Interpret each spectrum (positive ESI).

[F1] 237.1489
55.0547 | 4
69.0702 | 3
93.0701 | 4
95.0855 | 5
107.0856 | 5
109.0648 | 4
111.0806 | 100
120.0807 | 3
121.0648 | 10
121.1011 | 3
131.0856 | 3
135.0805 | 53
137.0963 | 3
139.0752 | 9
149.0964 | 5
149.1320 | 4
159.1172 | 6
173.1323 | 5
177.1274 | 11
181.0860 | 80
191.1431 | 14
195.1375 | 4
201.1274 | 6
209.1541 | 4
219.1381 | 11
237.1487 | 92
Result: Ion formula C14H21O3+; adduct and structure open. Retention 3.5 min.
Assigned peaks: 93.0701 C7H9+ | 95.0855 C7H11+ | 107.0856 C8H11+ | 111.0806 C7H11O+ | 121.0648 C8H9O+ | 135.0805 C9H11O+ | 139.0752 C8H11O2+ | 149.0964 C10H13O+ | 149.1320 C11H17+ | 159.1172 C12H15+ | 173.1323 C13H17+ | 177.1274 C12H17O+ | 181.0860 C10H13O3+ | 191.1431 C13H19O+ | 201.1274 C14H17O+ | 209.1541 C13H21O2+ | 219.1381 C14H19O2+ | 237.1487 precursor

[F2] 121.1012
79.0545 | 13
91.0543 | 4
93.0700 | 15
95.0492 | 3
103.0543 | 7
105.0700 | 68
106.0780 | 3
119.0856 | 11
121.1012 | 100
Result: Ion formula C9H13+; adduct and structure open. Likely class: Benzene and substituted derivatives. Retention 3.7 min.
Assigned peaks: 79.0545 C6H7+ | 91.0543 C7H7+ | 93.0700 C7H9+ | 105.0700 C8H9+ | 121.1012 precursor

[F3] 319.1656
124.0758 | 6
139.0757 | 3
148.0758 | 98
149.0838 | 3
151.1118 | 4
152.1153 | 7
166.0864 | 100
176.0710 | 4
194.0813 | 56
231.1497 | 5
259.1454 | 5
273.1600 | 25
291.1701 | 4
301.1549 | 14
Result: Likely formula C17H22N2O4 ([M+H]+, ion C17H23N2O4+). Retention 3.5 min.
Assigned peaks: 124.0758 C7H10NO+ | 148.0758 C9H10NO+ | 151.1118 C10H15O+ | 166.0864 C9H12NO2+ | 176.0710 C10H10NO2+ | 194.0813 C10H12NO3+ | 231.1497 C14H19N2O+ | 273.1600 C16H21N2O2+ | 291.1701 C16H23N2O3+ | 301.1549 C17H21N2O3+

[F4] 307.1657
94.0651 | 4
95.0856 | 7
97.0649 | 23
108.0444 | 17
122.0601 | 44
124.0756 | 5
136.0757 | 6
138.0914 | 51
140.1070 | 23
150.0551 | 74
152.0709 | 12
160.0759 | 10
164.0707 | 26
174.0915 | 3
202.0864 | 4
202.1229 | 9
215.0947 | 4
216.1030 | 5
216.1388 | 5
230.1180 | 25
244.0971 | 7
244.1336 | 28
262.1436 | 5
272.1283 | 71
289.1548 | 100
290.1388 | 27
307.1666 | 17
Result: Ion formula C16H23N2O4+; adduct and structure open. Retention 3.6 min.
Assigned peaks: 95.0856 C7H11+ | 97.0649 C6H9O+ | 108.0444 C6H6NO+ | 122.0601 C7H8NO+ | 124.0756 C7H10NO+ | 136.0757 C8H10NO+ | 138.0914 C8H12NO+ | 140.1070 C8H14NO+ | 150.0551 C8H8NO2+ | 152.0709 C8H10NO2+ | 160.0759 C10H10NO+ | 164.0707 C9H10NO2+ | 202.1229 C13H16NO+ | 216.1030 C13H14NO2+ | 216.1388 C14H18NO+ | 230.1180 C14H16NO2+ | 244.0971 C14H14NO3+ | 244.1336 C15H18NO2+ | 262.1436 C15H20NO3+ | 272.1283 C16H18NO3+ | 289.1548 C16H21N2O3+ | 290.1388 C16H20NO4+ | 307.1666 precursor

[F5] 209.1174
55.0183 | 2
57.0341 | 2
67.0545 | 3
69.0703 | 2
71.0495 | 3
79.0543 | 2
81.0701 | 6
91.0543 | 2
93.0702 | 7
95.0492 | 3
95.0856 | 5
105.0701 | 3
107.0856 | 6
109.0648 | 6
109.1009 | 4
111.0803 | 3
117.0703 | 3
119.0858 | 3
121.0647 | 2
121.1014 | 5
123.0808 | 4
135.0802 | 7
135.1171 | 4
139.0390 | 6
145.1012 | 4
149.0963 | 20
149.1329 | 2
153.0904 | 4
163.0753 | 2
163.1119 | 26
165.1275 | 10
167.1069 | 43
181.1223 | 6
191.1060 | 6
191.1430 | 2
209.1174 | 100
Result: Ion formula C12H17O3+; adduct and structure open. Retention 3.6 min.
Assigned peaks: 55.0183 C3H3O+ | 57.0341 C3H5O+ | 67.0545 C5H7+ | 69.0703 C5H9+ | 71.0495 C4H7O+ | 79.0543 C6H7+ | 81.0701 C6H9+ | 91.0543 C7H7+ | 93.0702 C7H9+ | 95.0492 C6H7O+ | 95.0856 C7H11+ | 105.0701 C8H9+ | 107.0856 C8H11+ | 109.0648 C7H9O+ | 109.1009 C8H13+ | 111.0803 C7H11O+ | 117.0703 C9H9+ | 119.0858 C9H11+ | 121.0647 C8H9O+ | 121.1014 C9H13+ | 123.0808 C8H11O+ | 135.0802 C9H11O+ | 135.1171 C10H15+ | 139.0390 C7H7O3+ | 145.1012 C11H13+ | 149.0963 C10H13O+ | 153.0904 C9H13O2+ | 163.0753 C10H11O2+ | 163.1119 C11H15O+ | 165.1275 C11H17O+ | 167.1069 C10H15O2+ | 181.1223 C11H17O2+ | 191.1060 C12H15O2+ | 209.1174 precursor

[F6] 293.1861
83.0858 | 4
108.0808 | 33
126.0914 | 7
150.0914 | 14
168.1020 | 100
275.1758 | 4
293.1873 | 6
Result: Ion formula C16H25N2O3+; adduct and structure open. Retention 3.7 min.
Assigned peaks: 108.0808 C7H10N+ | 126.0914 C7H12NO+ | 150.0914 C9H12NO+ | 168.1020 C9H14NO2+ | 275.1758 C16H23N2O2+ | 293.1873 precursor

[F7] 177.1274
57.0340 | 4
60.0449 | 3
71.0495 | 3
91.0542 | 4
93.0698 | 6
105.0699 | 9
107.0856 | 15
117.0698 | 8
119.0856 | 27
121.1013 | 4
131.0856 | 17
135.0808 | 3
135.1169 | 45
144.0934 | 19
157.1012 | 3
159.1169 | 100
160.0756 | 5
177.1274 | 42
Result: Ion formula C12H17O+; adduct and structure open. Retention 3.3 min.
Assigned peaks: 57.0340 C3H5O+ | 93.0698 C7H9+ | 105.0699 C8H9+ | 107.0856 C8H11+ | 117.0698 C9H9+ | 119.0856 C9H11+ | 121.1013 C9H13+ | 131.0856 C10H11+ | 135.1169 C10H15+ | 144.0934 C11H12+• | 159.1169 C12H15+ | 177.1274 precursor

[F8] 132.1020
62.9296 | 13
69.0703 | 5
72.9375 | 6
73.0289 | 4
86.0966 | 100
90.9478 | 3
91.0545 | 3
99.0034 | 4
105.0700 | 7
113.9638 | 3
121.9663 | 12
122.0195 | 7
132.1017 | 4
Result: Likely formula C6H13NO2 ([M+H]+, ion C6H14NO2+). Likely class: Carboxylic acids and derivatives. Retention 3.5 min.
Candidates for C6H13NO2 [M+H]+, with the chance of each: Leucine, CC(C)CC(N)C(=O)O: 27% | Isoleucine, CCC(C)C(N)C(=O)O: 10% | other: 63%
Assigned peaks: 69.0703 C5H9+ | 86.0966 C5H12N+ | 132.1017 precursor

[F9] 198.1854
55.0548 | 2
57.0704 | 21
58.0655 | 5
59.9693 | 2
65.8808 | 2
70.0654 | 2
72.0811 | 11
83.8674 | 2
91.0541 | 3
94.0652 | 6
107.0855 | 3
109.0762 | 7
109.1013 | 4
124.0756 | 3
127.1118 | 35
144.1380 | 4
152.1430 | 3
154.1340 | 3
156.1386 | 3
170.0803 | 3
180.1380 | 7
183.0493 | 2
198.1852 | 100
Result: Ion formula C12H24NO+; adduct and structure open. Retention 3.4 min.
Candidates for C12H25NO2 [M+H-H2O]+, with the chance of each: N-(3-hydroxybutyl)octanamide, CCCCCCCC(=O)NCCC(C)O: 10% | N-(3-hydroxy-2-methylpropyl)octanamide, CCCCCCCC(=O)NCC(C)CO: 5% | (2-amino-2-methylpropyl) octanoate, CCCCCCCC(=O)OCC(C)(C)N: 3% | other: 82%
Assigned peaks: 55.0548 C4H7+ | 57.0704 C4H9+ | 58.0655 C3H8N+ | 70.0654 C4H8N+ | 72.0811 C4H10N+ | 91.0541 C7H7+ | 94.0652 C6H8N+ | 107.0855 C8H11+ | 109.1013 C8H13+ | 127.1118 C8H15O+ | 144.1380 C8H18NO+ | 152.1430 C10H18N+ | 156.1386 C9H18NO+ | 198.1852 precursor

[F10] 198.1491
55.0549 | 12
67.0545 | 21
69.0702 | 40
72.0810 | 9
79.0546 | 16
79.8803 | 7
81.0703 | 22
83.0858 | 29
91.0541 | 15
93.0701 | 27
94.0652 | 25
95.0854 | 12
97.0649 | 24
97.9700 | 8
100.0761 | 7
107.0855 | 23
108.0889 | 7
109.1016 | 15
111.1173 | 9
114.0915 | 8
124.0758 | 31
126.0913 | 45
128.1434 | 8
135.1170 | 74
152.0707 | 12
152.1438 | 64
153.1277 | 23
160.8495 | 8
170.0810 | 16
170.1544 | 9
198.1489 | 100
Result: Ion formula C11H20NO2+; adduct and structure open. Retention 3.6 min.
Assigned peaks: 55.0549 C4H7+ | 67.0545 C5H7+ | 69.0702 C5H9+ | 72.0810 C4H10N+ | 79.0546 C6H7+ | 81.0703 C6H9+ | 83.0858 C6H11+ | 91.0541 C7H7+ | 93.0701 C7H9+ | 94.0652 C6H8N+ | 95.0854 C7H11+ | 97.0649 C6H9O+ | 100.0761 C5H10NO+ | 107.0855 C8H11+ | 109.1016 C8H13+ | 111.1173 C8H15+ | 114.0915 C6H12NO+ | 124.0758 C7H10NO+ | 126.0913 C7H12NO+ | 128.1434 C8H18N+ | 135.1170 C10H15+ | 152.1438 C10H18N+ | 153.1277 C10H17O+ | 170.1544 C10H20NO+ | 198.1489 precursor

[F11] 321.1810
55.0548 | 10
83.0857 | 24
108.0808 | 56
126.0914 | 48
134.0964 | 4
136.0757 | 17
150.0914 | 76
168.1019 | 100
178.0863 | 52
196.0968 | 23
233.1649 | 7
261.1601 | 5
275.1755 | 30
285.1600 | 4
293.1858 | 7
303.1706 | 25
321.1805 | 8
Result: Likely formula C17H24N2O4 ([M+H]+, ion C17H25N2O4+). Retention 3.7 min.
Assigned peaks: 55.0548 C4H7+ | 83.0857 C6H11+ | 108.0808 C7H10N+ | 126.0914 C7H12NO+ | 136.0757 C8H10NO+ | 150.0914 C9H12NO+ | 168.1019 C9H14NO2+ | 178.0863 C10H12NO2+ | 196.0968 C10H14NO3+ | 233.1649 C14H21N2O+ | 261.1601 C15H21N2O2+ | 275.1755 C16H23N2O2+ | 293.1858 C16H25N2O3+ | 303.1706 C17H23N2O3+ | 321.1805 precursor

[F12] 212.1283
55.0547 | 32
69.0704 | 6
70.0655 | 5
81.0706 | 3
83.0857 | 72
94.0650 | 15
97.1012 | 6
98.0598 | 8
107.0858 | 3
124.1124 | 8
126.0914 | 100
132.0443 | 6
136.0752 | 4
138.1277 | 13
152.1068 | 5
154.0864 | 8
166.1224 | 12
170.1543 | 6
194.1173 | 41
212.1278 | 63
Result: Ion formula C11H18NO3+; adduct and structure open. Retention 3.4 min.
Assigned peaks: 55.0547 C4H7+ | 69.0704 C5H9+ | 70.0655 C4H8N+ | 83.0857 C6H11+ | 94.0650 C6H8N+ | 97.1012 C7H13+ | 98.0598 C5H8NO+ | 124.1124 C8H14N+ | 126.0914 C7H12NO+ | 132.0443 C8H6NO+ | 138.1277 C9H16N+ | 152.1068 C9H14NO+ | 154.0864 C8H12NO2+ | 166.1224 C10H16NO+ | 194.1173 C11H16NO2+ | 212.1278 precursor

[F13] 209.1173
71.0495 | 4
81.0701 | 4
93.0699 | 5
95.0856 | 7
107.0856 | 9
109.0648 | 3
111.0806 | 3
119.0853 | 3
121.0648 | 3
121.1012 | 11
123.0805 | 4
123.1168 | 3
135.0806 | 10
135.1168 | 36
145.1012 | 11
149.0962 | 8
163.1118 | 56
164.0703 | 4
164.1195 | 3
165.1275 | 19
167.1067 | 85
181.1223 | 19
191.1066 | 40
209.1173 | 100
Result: Ion formula C12H17O3+; adduct and structure open. Retention 3.3 min.
Assigned peaks: 71.0495 C4H7O+ | 81.0701 C6H9+ | 93.0699 C7H9+ | 95.0856 C7H11+ | 107.0856 C8H11+ | 111.0806 C7H11O+ | 121.1012 C9H13+ | 123.0805 C8H11O+ | 135.0806 C9H11O+ | 135.1168 C10H15+ | 145.1012 C11H13+ | 149.0962 C10H13O+ | 163.1118 C11H15O+ | 165.1275 C11H17O+ | 167.1067 C10H15O2+ | 181.1223 C11H17O2+ | 191.1066 C12H15O2+ | 209.1173 precursor

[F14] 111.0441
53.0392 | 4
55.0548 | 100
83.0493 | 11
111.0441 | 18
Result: Ion formula C6H7O2+; adduct and structure open. Retention 3.4 min.
Candidates for C6H6O2 [M+H]+, with the chance of each: Hydroquinone, Oc1ccc(O)cc1: 17% | other: 83%
Assigned peaks: 55.0548 C4H7+ | 83.0493 C5H7O+ | 111.0441 precursor

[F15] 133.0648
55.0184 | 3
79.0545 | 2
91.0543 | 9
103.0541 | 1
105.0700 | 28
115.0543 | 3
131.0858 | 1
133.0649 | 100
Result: Ion formula C9H9O+; adduct and structure open. Retention 3.7 min.
Assigned peaks: 55.0184 C3H3O+ | 79.0545 C6H7+ | 91.0543 C7H7+ | 103.0541 C8H7+ | 105.0700 C8H9+ | 115.0543 C9H7+ | 133.0649 precursor

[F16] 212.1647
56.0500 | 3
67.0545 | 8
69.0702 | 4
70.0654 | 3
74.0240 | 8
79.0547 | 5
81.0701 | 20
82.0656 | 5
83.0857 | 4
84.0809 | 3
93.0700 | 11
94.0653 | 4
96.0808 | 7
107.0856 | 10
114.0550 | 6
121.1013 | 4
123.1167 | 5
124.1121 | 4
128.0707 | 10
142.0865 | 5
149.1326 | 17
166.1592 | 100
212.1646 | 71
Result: Ion formula C12H22NO2+; adduct and structure open. Likely class: Carboxylic acids and derivatives. Retention 3.6 min.
Assigned peaks: 67.0545 C5H7+ | 69.0702 C5H9+ | 74.0240 C2H4NO2+ | 79.0547 C6H7+ | 81.0701 C6H9+ | 82.0656 C5H8N+ | 93.0700 C7H9+ | 94.0653 C6H8N+ | 96.0808 C6H10N+ | 107.0856 C8H11+ | 114.0550 C5H8NO2+ | 121.1013 C9H13+ | 123.1167 C9H15+ | 124.1121 C8H14N+ | 128.0707 C6H10NO2+ | 142.0865 C7H12NO2+ | 149.1326 C11H17+ | 166.1592 C11H20N+ | 212.1646 precursor

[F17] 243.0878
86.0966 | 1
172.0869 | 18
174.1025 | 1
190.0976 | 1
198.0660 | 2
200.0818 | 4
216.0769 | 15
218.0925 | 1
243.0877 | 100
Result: [M+H]+ of lumichrome (C12H10N4O2); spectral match. Cc1cc2nc3[nH]c(=O)[nH]c(=O)c3nc2cc1C. Class: Organoheterocyclic compounds > Pteridines and derivatives. Retention 3.3 min.
Assigned peaks: 172.0869 C10H10N3+ | 198.0660 C11H8N3O+ | 200.0818 C11H10N3O+ | 216.0769 C11H10N3O2+ | 243.0877 precursor

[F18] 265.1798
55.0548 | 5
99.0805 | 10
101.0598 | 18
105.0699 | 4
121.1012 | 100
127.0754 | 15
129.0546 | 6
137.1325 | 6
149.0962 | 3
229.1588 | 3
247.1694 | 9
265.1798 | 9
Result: Ion formula C16H25O3+; adduct and structure open. Retention 3.7 min.
Assigned peaks: 55.0548 C4H7+ | 99.0805 C6H11O+ | 101.0598 C5H9O2+ | 121.1012 C9H13+ | 127.0754 C7H11O2+ | 129.0546 C6H9O3+ | 137.1325 C10H17+ | 247.1694 C16H23O2+ | 265.1798 precursor

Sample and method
Source given for the study: environmental samples
Acquired on: Q Exactive
Method: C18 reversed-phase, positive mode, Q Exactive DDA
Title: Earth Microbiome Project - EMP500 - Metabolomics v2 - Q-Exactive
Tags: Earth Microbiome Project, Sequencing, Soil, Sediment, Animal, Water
